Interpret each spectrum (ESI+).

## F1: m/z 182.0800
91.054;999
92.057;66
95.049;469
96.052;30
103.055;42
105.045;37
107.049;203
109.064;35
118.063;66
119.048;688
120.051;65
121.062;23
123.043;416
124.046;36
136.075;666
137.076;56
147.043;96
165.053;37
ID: [M+H]+, C9H11NO3, NC(Cc1ccc(O)cc1)C(=O)O, Tyrosine [level 2]. (Organic acids and derivatives / Carboxylic acids and derivatives). RT 0.3 min.
Peaks: 91.054 C7H7+ benzyl/tropylium; 95.049 C6H7O+ (*c1ccc(O)cc1); 103.055 C8H7+ (loss of CH5NO3); 107.049 C7H7O+ hydroxybenzyl; 109.064 C7H9O+ (*Cc1ccc(O)cc1); 118.063 C8H8N+ (loss of CH2O2 + H2O); 119.048 C8H7O+ (loss of CH5NO2); 121.062 C8H9O+ (loss of CH3NO2); 123.043 C7H7O2+ (loss of C2H5NO); 136.075 C8H10NO+ tyrosine immonium; 147.043 C9H7O2+ (loss of H2O + NH3); 165.053 C9H9O3+ (loss of NH3)

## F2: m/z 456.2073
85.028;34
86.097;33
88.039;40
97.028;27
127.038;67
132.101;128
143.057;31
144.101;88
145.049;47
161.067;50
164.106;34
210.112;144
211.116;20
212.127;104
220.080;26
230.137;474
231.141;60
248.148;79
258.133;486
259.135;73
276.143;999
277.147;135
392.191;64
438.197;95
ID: Likely formula C18H33NO12 ([M+H]+, ion C18H34NO12+). RT 0.4 min.
Peaks: 88.039 C3H6NO2+; 127.038 C6H7O3+; 132.101 C6H14NO2+; 144.101 C7H14NO2+; 145.049 C6H9O4+; 210.112 C11H16NO3+; 212.127 C11H18NO3+; 230.137 C11H20NO4+; 248.148 C11H22NO5+; 258.133 C12H20NO5+ (loss of C6H14O7); 276.143 C12H22NO6+ (loss of C6H12O6); 392.191 C17H30NO9+ (loss of CH2O2 + H2O); 438.197 C18H32NO11+ (loss of H2O)
Chance of each structure for C18H33NO12 [M+H]+: CC(C)CC(NCC1(O)OCC(O)C(OC2OC(CO)C(O)C(O)C2O)C1O)C(=O)O 0.23; CC(C)CC(NCC1(O)OC(CO)C(OC2OC(CO)C(O)C(O)C2O)C1O)C(=O)O 0.13; none of these 0.64

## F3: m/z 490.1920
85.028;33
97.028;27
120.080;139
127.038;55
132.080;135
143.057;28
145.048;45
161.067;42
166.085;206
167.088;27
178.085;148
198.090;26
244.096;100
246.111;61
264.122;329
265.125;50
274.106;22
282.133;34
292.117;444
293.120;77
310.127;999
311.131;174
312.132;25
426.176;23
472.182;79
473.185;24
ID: Likely formula C21H31NO12 ([M+H]+, ion C21H32NO12+). Likely class: Carboxylic acids and derivatives. RT 0.5 min.
Peaks: 120.080 C8H10N+; 127.038 C6H7O3+; 132.080 C9H10N+; 145.048 C6H9O4+; 166.085 C9H12NO2+; 178.085 C10H12NO2+; 244.096 C14H14NO3+; 246.111 C14H16NO3+; 264.122 C14H18NO4+; 292.117 C15H18NO5+ (loss of C6H14O7); 310.127 C15H20NO6+ (loss of C6H12O6); 472.182 C21H30NO11+ (loss of H2O)
Chance of each structure for C21H31NO12 [M+H]+: O=C(O)C(Cc1ccccc1)NCC1(O)OCC(O)C(OC2OC(CO)C(O)C(O)C2O)C1O 0.24; O=C(O)C(Cc1ccccc1)NCC1(O)OC(CO)C(OC2OC(CO)C(O)C(O)C2O)C1O (in silico) 0.06; none of these 0.70

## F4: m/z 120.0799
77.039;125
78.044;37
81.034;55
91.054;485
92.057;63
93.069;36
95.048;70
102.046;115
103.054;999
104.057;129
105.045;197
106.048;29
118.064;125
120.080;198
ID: Ion formula C8H10N+; adduct and structure open. RT 0.5 min.
Peaks: 77.039 C6H5+ (loss of C2H5N); 91.054 C7H7+ (loss of CH3N); 103.054 C8H7+ (loss of NH3); 120.080 C8H10N+ precursor

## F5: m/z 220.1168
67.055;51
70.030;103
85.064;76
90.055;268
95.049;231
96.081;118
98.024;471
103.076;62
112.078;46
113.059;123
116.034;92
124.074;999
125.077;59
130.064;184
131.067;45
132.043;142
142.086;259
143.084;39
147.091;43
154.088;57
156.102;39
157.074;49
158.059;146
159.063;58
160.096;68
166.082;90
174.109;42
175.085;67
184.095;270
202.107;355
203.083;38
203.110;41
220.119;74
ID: Tentative: pantothenic acid (C9H17NO5, [M+H]+), CC(C)(CO)C(O)C(=O)NCCC(=O)O, or a close isomer. Compound class: Organic oxygen compounds / Organooxygen compounds. RT 0.6 min.
Peaks: 67.055 C5H7+ (loss of C4H11NO5); 85.064 C5H9O+ (loss of C4H9NO4); 90.055 C3H8NO2+ (loss of C6H10O3); 95.049 C6H7O+ (loss of C3H11NO4); 98.024 C4H4NO2+ (loss of C5H14O3); 103.076 C5H11O2+ (loss of C4H7NO3); 113.059 C6H9O2+ (loss of C3H9NO3); 116.034 C4H6NO3+ (loss of C5H12O2); 124.074 C7H10NO+ (loss of C2H8O4); 142.086 C7H12NO2+ (loss of C2H6O3); 156.102 C8H14NO2+ (loss of CH2O2 + H2O); 160.096 C7H14NO3+ (loss of C2H4O2); 184.095 C9H14NO3+ (loss of 2 H2O); 202.107 C9H16NO4+ (loss of H2O); 220.119 C9H18NO5+ precursor

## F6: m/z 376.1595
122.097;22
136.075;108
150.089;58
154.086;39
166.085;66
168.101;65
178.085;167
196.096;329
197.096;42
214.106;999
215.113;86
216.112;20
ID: Likely formula C16H25NO9 ([M+H]+, ion C16H26NO9+). RT 0.6 min.
Peaks: 136.075 C8H10NO+; 150.089 C9H12NO+; 166.085 C9H12NO2+; 168.101 C9H14NO2+; 178.085 C10H12NO2+ (loss of C6H14O7); 196.096 C10H14NO3+ (loss of C6H12O6); 214.106 C10H16NO4+ (loss of C6H10O5)

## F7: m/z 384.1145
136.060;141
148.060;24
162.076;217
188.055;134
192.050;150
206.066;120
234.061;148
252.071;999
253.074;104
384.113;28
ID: Putatively S-N6-succinyladenosine (C14H17N5O8, [M+H]+): O=C(O)CC(Nc1ncnc2c1ncn2C1OC(CO)C(O)C1O)C(=O)O. Class: Nucleosides, nucleotides, and analogues > Purine nucleosides. RT 0.6 min.
Peaks: 252.071 C9H10N5O4+ (*n1cnc2c(NC(CC(=O)O)C(=O)O)ncnc21); 384.113 C14H18N5O8+ precursor

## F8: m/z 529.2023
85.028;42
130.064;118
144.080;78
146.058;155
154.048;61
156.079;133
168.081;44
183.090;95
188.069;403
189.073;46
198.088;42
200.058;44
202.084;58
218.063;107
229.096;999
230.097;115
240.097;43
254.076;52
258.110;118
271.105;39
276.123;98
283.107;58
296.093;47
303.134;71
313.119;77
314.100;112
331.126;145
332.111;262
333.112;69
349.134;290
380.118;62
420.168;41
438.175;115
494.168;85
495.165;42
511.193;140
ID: Likely formula C23H32N2O12 ([M+H]+, ion C23H33N2O12+). RT 0.7 min.
Peaks: 85.028 C4H5O2+; 130.064 C9H8N+; 144.080 C10H10N+; 146.058 C9H8NO+; 154.048 C7H8NO3+; 156.079 C11H10N+; 168.081 C12H10N+; 183.090 C12H11N2+; 188.069 C11H10NO2+; 202.084 C12H12NO2+; 218.063 C8H12NO6+; 229.096 C13H13N2O2+; 258.110 C15H16NO3+; 276.123 C15H18NO4+; 296.093 C10H18NO9+; 313.119 C10H21N2O9+; 331.126 C17H19N2O5+ (loss of C6H14O7); 332.111 C17H18NO6+ (loss of C6H15NO6); 380.118 C14H22NO11+ (loss of C9H11NO); 420.168 C21H26NO8+ (loss of C2H7NO4); 438.175 C21H28NO9+ (loss of C2H5NO3); 494.168 C23H28NO11+ (loss of H2O + NH3); 511.193 C23H31N2O11+ (loss of H2O)

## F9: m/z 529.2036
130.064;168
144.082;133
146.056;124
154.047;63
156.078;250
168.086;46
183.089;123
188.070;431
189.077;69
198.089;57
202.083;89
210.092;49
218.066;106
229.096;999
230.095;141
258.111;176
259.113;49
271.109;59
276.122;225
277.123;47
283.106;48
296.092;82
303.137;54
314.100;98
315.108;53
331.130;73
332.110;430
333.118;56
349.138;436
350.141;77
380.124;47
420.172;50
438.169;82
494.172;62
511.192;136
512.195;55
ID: Likely formula C23H32N2O12 ([M+H]+, ion C23H33N2O12+). RT 0.8 min.
Peaks: 130.064 C9H8N+; 144.082 C10H10N+; 168.086 C5H14NO5+; 183.089 C12H11N2+; 188.070 C11H10NO2+; 198.089 C13H12NO+; 210.092 C14H12NO+; 218.066 C8H12NO6+; 229.096 C13H13N2O2+; 230.095 C17H12N+; 258.111 C15H16NO3+; 276.122 C15H18NO4+; 283.106 C16H15N2O3+; 296.092 C10H18NO9+; 315.108 C14H19O8+; 332.110 C17H18NO6+ (loss of C6H15NO6); 349.138 C17H21N2O6+ (loss of C6H12O6); 511.192 C23H31N2O11+ (loss of H2O)

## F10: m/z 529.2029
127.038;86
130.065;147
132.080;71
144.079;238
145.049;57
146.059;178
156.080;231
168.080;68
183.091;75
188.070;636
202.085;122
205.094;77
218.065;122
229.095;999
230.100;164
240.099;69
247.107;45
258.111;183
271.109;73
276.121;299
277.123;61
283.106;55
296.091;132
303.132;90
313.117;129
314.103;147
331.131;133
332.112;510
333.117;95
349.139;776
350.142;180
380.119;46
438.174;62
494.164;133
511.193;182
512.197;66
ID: Likely formula C23H32N2O12 ([M+H]+, ion C23H33N2O12+). RT 0.8 min.
Peaks: 127.038 C6H7O3+; 130.065 C9H8N+; 132.080 C9H10N+; 144.079 C10H10N+; 145.049 C6H9O4+; 146.059 C9H8NO+; 156.080 C11H10N+; 168.080 C12H10N+; 183.091 C12H11N2+; 188.070 C11H10NO2+; 202.085 C12H12NO2+; 205.094 C11H13N2O2+; 218.065 C8H12NO6+; 229.095 C13H13N2O2+; 240.099 C15H14NO2+; 247.107 C13H15N2O3+; 258.111 C15H16NO3+; 276.121 C15H18NO4+; 283.106 C16H15N2O3+; 303.132 C16H19N2O4+; 314.103 C10H20NO10+; 332.112 C17H18NO6+ (loss of C6H15NO6); 349.139 C17H21N2O6+ (loss of C6H12O6); 380.119 C14H22NO11+ (loss of C9H11NO); 438.174 C21H28NO9+ (loss of C2H5NO3); 494.164 C23H28NO11+ (loss of H2O + NH3); 511.193 C23H31N2O11+ (loss of H2O)

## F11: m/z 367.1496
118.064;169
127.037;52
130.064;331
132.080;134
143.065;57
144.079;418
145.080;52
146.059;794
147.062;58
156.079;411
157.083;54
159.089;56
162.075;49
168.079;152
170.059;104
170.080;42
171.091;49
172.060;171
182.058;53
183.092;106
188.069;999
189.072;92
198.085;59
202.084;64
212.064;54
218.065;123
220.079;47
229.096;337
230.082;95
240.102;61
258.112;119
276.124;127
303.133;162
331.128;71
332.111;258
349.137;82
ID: Level 3: C17H22N2O7 | [M+H]+ | 1-beta-D-Glucopyranosyl-L-tryptophan or isomer | NC(Cc1cn(C2OC(CO)C(O)C(O)C2O)c2ccccc12)C(=O)O. Compound class: Nucleoside and nucleotide analogues. RT 0.9 min.
Peaks: 118.064 C8H8N+; 130.064 C9H8N+; 132.080 C9H10N+; 144.079 C10H10N+; 146.059 C9H8NO+; 156.079 C11H10N+; 159.089 C10H11N2+; 168.079 C12H10N+ (loss of C5H13NO7); 170.059 C11H8NO+ (loss of C6H15NO6); 172.060 C7H10NO4+ (loss of C10H13NO3); 182.058 C12H8NO+ (loss of C5H15NO6); 183.092 C12H11N2+ (loss of C5H12O7); 188.069 C11H10NO2+ (loss of C6H13NO5); 202.084 C12H12NO2+ (loss of C5H11NO5); 218.065 C8H12NO6+ (loss of C9H11NO); 220.079 C8H14NO6+ (loss of C9H9NO); 229.096 C13H13N2O2+ (loss of C4H10O5); 240.102 C15H14NO2+ (loss of C2H9NO5); 258.112 C15H16NO3+ (loss of C2H7NO4); 276.124 C15H18NO4+ (loss of C2H5NO3); 303.133 C16H19N2O4+ (loss of CH2O2 + H2O); 332.111 C17H18NO6+ (loss of H2O + NH3)

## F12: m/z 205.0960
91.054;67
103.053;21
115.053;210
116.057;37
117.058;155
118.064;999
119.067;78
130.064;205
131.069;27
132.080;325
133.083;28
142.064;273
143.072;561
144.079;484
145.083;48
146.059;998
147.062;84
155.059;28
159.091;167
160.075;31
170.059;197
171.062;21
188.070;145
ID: Neutral formula C11H12N2O2 ([M+H]+); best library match Tryptophan, SMILES [nH]1cc(CC(N)C(=O)O)c2ccccc12. No standard was run, so an isomer is possible. Belongs to Organoheterocyclic compounds > Indoles and derivatives. RT 0.9 min.
Peaks: 91.054 C7H7+ (loss of C4H6N2O2); 115.053 C9H7+ (loss of C2H6N2O2); 118.064 C8H8N+ (*c1c[nH]c2ccccc12); 130.064 C9H8N+ indolylmethyl (quinolinium); 132.080 C9H10N+ (*Cc1c[nH]c2ccccc12); 142.064 C10H8N+ (loss of CH5NO2); 144.079 C10H10N+ (loss of CH3NO2); 146.059 C9H8NO+ (loss of C2H5NO); 159.091 C10H11N2+ tryptophan immonium; 170.059 C11H8NO+ (loss of H2O + NH3); 188.070 C11H10NO2+ (loss of NH3)

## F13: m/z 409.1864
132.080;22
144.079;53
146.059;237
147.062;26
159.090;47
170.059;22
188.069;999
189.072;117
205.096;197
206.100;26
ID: Ion formula C22H25N4O4+; adduct and structure open. Likely class: Indoles and derivatives. RT 0.9 min.
Peaks: 144.079 C10H10N+; 146.059 C9H8NO+; 159.090 C10H11N2+; 188.069 C11H10NO2+; 205.096 C11H13N2O2+
Chance of each structure for C11H12N2O2 [2M+H]+: Tryptophan, NC(Cc1c[nH]c2ccccc12)C(=O)O 0.30; none of these 0.70

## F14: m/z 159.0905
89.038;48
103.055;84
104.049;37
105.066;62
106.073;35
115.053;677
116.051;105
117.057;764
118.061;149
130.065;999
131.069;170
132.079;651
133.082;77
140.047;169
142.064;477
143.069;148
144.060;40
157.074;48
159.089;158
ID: Likely formula C10H10N2 ([M+H]+, ion C10H11N2+). Likely class: Indoles and derivatives. RT 0.9 min.
Peaks: 89.038 C7H5+ (loss of C3H6N2); 103.055 C8H7+ (loss of C2H4N2); 115.053 C9H7+ (loss of CH4N2); 116.051 C8H6N+ (loss of C2H5N); 130.065 C9H8N+ (loss of CH3N); 132.079 C9H10N+ (loss of HCN); 142.064 C10H8N+ (loss of NH3); 159.089 C10H11N2+ precursor
Chance of each structure for C10H10N2 [M+H]+: 1,2,3,4-tetrahydropyrrolo[2,3-b]indole, c1ccc2c3c([nH]c2c1)NCC3 0.39; 3-(aziridin-2-yl)-1H-indole, c1ccc2c(C3CN3)c[nH]c2c1 0.10; 2-(1H-indol-3-yl)ethanimine, N=CCc1c[nH]c2ccccc12 0.06; none of these 0.45

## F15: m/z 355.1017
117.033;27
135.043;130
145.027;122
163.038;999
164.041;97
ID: Level 2: Chlorogenic Acid | C16H18O9 | [M+H]+ | O=C(C=Cc1ccc(O)c(O)c1)OC1CC(O)(C(=O)O)CC(O)C1O The isomer Cryptochlorogenic acid (O=C(C=Cc1ccc(O)c(O)c1)OC1C(O)CC(O)(C(=O)O)CC1O) fits about as well. Class: Organic oxygen compounds / Organooxygen compounds. RT 2.1 min.
Peaks: 117.033 C8H5O+; 135.043 C8H7O2+; 145.027 C9H5O2+; 163.038 C9H7O3+ (loss of C7H12O6)

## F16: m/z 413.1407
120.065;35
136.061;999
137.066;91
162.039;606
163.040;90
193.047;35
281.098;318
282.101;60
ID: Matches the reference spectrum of N6-Threonylcarbamoyladenosine. Formula C15H20N6O8, ion [M+H]+, structure CC(O)C(NC(=O)Nc1ncnc2c1ncn2C1OC(CO)C(O)C1O)C(=O)O. A positional isomer or stereoisomer could give the same spectrum. Belongs to Nucleosides, nucleotides, and analogues / Purine nucleosides. RT 2.3 min.
Peaks: 120.065 C4H10NO3+ (*NC(C(=O)O)C(C)O); 281.098 C10H13N6O4+ (*n1cnc2c(NC(=O)NC(C(=O)O)C(C)O)ncnc21)

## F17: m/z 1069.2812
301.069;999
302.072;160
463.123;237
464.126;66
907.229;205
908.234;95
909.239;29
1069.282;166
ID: Level 3: related to the [M]+ ion of a known compound, COc1cc(-c2[o+]c3cccc(OC4OC(CO)C(O)C(O)C4O)c3cc2OC2OC(COC3OC(C)C(OC(=O)C=Cc4ccc(O)cc4)C(O)C3O)C(O)C(O)C2O)cc(O)c1O, with +C7H4O4 (+152.0110 Da). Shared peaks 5, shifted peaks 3. That gives C50H53O26+. RT 3.8 min.
Peaks: 301.069 C16H13O6+; 1069.282 C50H53O26+ precursor

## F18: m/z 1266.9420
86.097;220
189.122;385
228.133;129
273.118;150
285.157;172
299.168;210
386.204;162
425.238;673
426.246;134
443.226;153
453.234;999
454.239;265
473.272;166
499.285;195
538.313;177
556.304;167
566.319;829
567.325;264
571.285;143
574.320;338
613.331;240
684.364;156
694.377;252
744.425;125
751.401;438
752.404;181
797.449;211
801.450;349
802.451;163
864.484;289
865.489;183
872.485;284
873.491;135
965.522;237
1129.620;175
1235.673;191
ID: Unassigned. RT 5.9 min.

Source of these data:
Source given for the study: food metagenome
Instrument: maXis
Method: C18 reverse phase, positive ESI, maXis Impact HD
Material: food
Extract: ethanol-water
Data set: GFOP - Food - Plate1-26;28
